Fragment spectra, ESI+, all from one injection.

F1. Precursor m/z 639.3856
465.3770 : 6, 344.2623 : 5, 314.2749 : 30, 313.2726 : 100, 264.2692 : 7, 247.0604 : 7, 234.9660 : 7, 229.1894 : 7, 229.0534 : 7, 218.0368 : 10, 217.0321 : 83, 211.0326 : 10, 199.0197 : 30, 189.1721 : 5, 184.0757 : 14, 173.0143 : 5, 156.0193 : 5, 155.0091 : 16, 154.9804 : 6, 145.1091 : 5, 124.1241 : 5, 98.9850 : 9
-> Composition C36H56NaO8+; not identified further. Confidence 0.91. Eluted at 6.4 min.
Peak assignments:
  199.0197 C6H8NaO6+
  247.0604 C13H11O5+
  313.2726 C19H37O3+

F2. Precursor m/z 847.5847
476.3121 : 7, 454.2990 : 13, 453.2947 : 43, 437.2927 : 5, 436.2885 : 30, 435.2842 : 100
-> Composition C54H80NaO6+; not identified further. Confidence 0.98. Eluted at 7.0 min.
Peak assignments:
  435.2842 C27H40NaO3+
  453.2947 C27H42NaO4+

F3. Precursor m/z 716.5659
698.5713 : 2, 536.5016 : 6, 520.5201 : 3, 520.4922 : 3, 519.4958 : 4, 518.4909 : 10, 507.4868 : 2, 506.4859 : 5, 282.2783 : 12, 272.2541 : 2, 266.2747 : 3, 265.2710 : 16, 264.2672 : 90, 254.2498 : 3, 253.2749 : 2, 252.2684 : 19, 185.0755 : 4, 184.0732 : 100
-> Best formula C40H77NO9 as [M+H]+; not identified further. Eluted at 8.5 min.
Peak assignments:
  184.0732 C9H12O4+•
  252.2684 C17H34N+
  264.2672 C18H34N+
  282.2783 C18H36NO+
  518.4909 C34H64NO2+ (C6H14O7 lost)
  536.5016 C34H66NO3+ (C6H12O6 lost)

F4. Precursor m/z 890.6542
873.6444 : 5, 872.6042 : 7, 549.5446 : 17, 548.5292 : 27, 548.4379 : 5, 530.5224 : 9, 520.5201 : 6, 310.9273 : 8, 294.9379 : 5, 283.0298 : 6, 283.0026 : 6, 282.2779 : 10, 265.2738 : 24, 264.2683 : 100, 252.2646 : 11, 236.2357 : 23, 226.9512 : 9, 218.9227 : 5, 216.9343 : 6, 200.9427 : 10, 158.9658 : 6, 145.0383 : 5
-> [M+H]+ of Hex2Cer 36:1;O2, C48H91NO13. Confidence 0.92. Eluted at 8.8 min.
Peak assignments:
  236.2357 C16H30N+
  264.2683 C18H34N+
  282.2779 C18H36NO+
  283.0298 C8H11O11+

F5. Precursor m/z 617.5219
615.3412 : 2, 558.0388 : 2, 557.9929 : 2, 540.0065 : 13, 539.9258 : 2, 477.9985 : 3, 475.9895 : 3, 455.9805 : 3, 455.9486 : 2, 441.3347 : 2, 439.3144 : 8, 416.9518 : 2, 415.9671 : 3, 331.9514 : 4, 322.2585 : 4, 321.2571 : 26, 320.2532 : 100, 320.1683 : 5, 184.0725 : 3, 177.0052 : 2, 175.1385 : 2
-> Composition C36H70N2NaO4+; not identified further. Confidence 0.96. Eluted at 6.3 min.
Peak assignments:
  320.2532 C18H35NNaO2+

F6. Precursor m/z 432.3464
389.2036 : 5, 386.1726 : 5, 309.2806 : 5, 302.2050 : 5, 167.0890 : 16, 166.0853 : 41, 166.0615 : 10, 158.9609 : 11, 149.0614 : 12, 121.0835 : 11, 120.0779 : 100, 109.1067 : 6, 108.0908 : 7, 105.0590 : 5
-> Composition C27H46NO3+; not identified further. Confidence 0.99. Eluted at 7.9 min.
Peak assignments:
  166.0853 C9H12NO2+

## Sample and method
Source given for the study: animalia
Acquired on: maXis
Preparation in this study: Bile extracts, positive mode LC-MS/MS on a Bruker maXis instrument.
Sample metadata: method: positive mode LC-MS/MS, maXis; material: bile
Data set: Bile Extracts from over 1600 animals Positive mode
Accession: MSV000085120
